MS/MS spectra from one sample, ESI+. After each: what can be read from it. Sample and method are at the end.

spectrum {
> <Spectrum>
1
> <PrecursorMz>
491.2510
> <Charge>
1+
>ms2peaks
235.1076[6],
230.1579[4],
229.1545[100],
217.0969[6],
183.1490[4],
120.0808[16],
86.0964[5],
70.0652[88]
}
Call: The ion is C24H35N4O7+. Estimated probability 1.00. Observed at 205 s.

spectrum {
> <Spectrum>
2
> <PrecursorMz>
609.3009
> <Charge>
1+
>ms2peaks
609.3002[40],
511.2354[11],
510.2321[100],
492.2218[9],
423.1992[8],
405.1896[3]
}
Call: Fragment formulas: 510.2321 C24H33N5NaO6+, 492.2218 C24H31N5NaO5+. Ion C29H42N6NaO7+, likely [M+Na]+ of C29H42N6O7; structure open. Estimated probability 0.95. Observed at 206 s.

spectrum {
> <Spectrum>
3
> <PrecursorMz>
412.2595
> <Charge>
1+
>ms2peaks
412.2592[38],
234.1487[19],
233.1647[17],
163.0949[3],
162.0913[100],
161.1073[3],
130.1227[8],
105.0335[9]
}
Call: Fragments: 234.1487 C14H20NO2+, 162.0913 C10H12NO+. Ion C24H34N3O3+, likely [M+H]+ of C24H33N3O3; structure open. Estimated probability 0.94. Observed at 208 s.
Possible structures for C24H33N3O3 [M+H]+ (probability): 0.11 NCCCN(CCCCN(CCCO)C(=O)c1ccccc1)C(=O)c1ccccc1 (in silico) | 0.89 not listed

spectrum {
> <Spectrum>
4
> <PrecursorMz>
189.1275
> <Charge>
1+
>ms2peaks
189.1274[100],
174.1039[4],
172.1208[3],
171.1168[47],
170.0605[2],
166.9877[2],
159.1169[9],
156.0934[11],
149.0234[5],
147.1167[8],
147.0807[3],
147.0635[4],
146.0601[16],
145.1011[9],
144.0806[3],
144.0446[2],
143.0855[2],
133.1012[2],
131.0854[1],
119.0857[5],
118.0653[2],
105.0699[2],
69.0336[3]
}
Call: Main product ions: 171.1168 C13H15+, 159.1169 C12H15+, 147.1167 C11H15+, 147.0807 C10H11O+, 145.1011 C11H13+, 119.0857 C9H11+. The ion is C13H17O+. Estimated probability 1.00. Observed at 208 s.

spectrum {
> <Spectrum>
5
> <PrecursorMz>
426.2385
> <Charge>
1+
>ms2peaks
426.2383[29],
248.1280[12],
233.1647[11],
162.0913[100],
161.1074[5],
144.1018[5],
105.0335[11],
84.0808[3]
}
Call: Assigned ions: 248.1280 C14H18NO3+, 233.1647 C14H21N2O+, 162.0913 C10H12NO+, 161.1074 C10H13N2+, 144.1018 C7H14NO2+, 105.0335 C7H5O+. Ion C24H32N3O4+, likely [M+H]+ of C24H31N3O4; structure open. Estimated probability 0.96. Observed at 210 s.

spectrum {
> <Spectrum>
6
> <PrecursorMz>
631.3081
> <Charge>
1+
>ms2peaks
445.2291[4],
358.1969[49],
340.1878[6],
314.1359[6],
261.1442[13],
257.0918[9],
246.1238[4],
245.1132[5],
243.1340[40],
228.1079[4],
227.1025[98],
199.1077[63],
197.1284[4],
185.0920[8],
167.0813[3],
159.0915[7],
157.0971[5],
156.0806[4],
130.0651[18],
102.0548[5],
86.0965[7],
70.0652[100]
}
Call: Fragments: 358.1969 C16H28N3O6+, 227.1025 C10H15N2O4+, 199.1077 C9H15N2O3+, 70.0652 C4H8N+. Ion C30H43N6O9+, likely [M+H]+ of C30H42N6O9; structure open. Likely class: Polypeptides. Estimated probability 1.00. Observed at 210 s.
Possible structures for C30H42N6O9 [M+H]+ (probability): 0.10 CC(C)CC(NC(=O)C(CCC(=O)O)NC(=O)C1CCCN1C(=O)C(CO)NC(=O)C(N)Cc1c[nH]c2ccccc12)C(=O)O (in silico) | 0.03 CCC(C)C(NC(=O)C(CCC(=O)O)NC(=O)C1CCCN1C(=O)C(CO)NC(=O)C(N)Cc1c[nH]c2ccccc12)C(=O)O (in silico) | 0.87 not listed

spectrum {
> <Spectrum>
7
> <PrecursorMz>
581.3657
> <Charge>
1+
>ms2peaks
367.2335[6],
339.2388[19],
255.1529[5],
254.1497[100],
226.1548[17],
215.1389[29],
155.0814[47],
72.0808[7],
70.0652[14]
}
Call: Fragment formulas: 254.1497 C12H20N3O3+, 226.1548 C11H20N3O2+, 215.1389 C10H19N2O3+, 155.0814 C7H11N2O2+, 72.0808 C4H10N+, 70.0652 C4H8N+. Ion C28H49N6O7+, likely [M+H]+ of C28H48N6O7; structure open. Likely class: Polypeptides. Estimated probability 0.99. Observed at 210 s.

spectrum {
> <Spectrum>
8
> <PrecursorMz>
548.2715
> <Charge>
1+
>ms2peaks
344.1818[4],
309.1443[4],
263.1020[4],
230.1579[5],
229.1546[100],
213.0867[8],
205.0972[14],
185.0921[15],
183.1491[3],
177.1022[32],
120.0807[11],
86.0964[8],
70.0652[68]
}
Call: Assigned ions: 229.1546 C11H21N2O3+, 205.0972 C11H13N2O2+, 185.0921 C8H13N2O3+, 177.1022 C10H13N2O+, 120.0807 C8H10N+, 70.0652 C4H8N+. Ion C26H38N5O8+, likely [M+H]+ of C26H37N5O8; structure open. Estimated probability 1.00. Observed at 211 s.
Possible structures for C26H37N5O8 [M+H]+ (probability): 0.07 CCC(C)C(NC(=O)C1CCCN1C(=O)C(CC(=O)O)NC(=O)C(Cc1ccccc1)NC(=O)CN)C(=O)O (in silico) | 0.03 CC(C)CC(NC(=O)C1CCCN1C(=O)C(CC(=O)O)NC(=O)C(Cc1ccccc1)NC(=O)CN)C(=O)O (in silico) | 0.90 not listed

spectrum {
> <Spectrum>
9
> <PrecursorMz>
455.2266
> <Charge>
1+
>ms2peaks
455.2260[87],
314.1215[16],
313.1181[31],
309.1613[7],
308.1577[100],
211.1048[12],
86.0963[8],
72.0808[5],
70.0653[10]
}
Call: Ion C22H32N4NaO5+, likely [M+Na]+ of C22H32N4O5; structure open. Likely class: Polypeptides. Another ion of the same compound would help confirm this. Estimated probability 0.91. Observed at 212 s.

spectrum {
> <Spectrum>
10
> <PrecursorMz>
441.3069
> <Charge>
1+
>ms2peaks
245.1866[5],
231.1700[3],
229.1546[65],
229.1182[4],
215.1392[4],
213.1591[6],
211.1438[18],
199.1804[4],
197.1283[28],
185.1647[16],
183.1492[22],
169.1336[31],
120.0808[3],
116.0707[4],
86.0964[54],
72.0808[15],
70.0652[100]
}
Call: Assigned ions: 229.1546 C11H21N2O3+, 70.0652 C4H8N+. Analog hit: diprotin A | CCC(C)C(N)C(=O)N1CCCC1C(=O)NC(C(=O)O)C(C)CC | [M+H]+ | delta +99.0684 | +C5H9NO. Likely C22H40N4O5, observed as [M+H]+. Probably a valine-size residue added; the site is not known. Treat the relationship as a lead only. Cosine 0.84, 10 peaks. Observed at 215 s.

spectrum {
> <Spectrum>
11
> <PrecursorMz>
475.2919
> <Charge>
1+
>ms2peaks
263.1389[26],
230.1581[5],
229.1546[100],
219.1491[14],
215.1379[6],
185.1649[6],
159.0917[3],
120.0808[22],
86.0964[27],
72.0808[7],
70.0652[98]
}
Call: Assigned ions: 229.1546 C11H21N2O3+, 86.0964 C5H12N+, 70.0652 C4H8N+. Ion C25H39N4O5+, likely [M+H]+ of C25H38N4O5; structure open. Likely class: Polypeptides. Estimated probability 0.95. Observed at 217 s.
Possible structures for C25H38N4O5 [M+H]+ (probability): 0.13 CCC(C)C(NC(=O)C1CCCN1C(=O)C(Cc1ccccc1)NC(=O)C(N)C(C)C)C(=O)O (in silico) | 0.05 CC(C)CC(NC(=O)C1CCCN1C(=O)C(Cc1ccccc1)NC(=O)C(N)C(C)C)C(=O)O (in silico) | 0.82 not listed

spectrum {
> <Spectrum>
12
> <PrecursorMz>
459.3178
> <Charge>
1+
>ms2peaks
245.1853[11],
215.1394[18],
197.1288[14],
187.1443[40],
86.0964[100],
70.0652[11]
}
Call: Fragment formulas: 215.1394 C10H19N2O3+, 187.1443 C9H19N2O2+, 86.0964 C5H12N+. The ion is C22H43N4O6+. Estimated probability 1.00. Observed at 219 s.

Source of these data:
Species named by the depositors: Mammalia
Acquired on: Q Exactive
Sample metadata: material: in vitro digested food; extract: 50% methanol; method: LC-MS/MS, Q Exactive, DDA
Title: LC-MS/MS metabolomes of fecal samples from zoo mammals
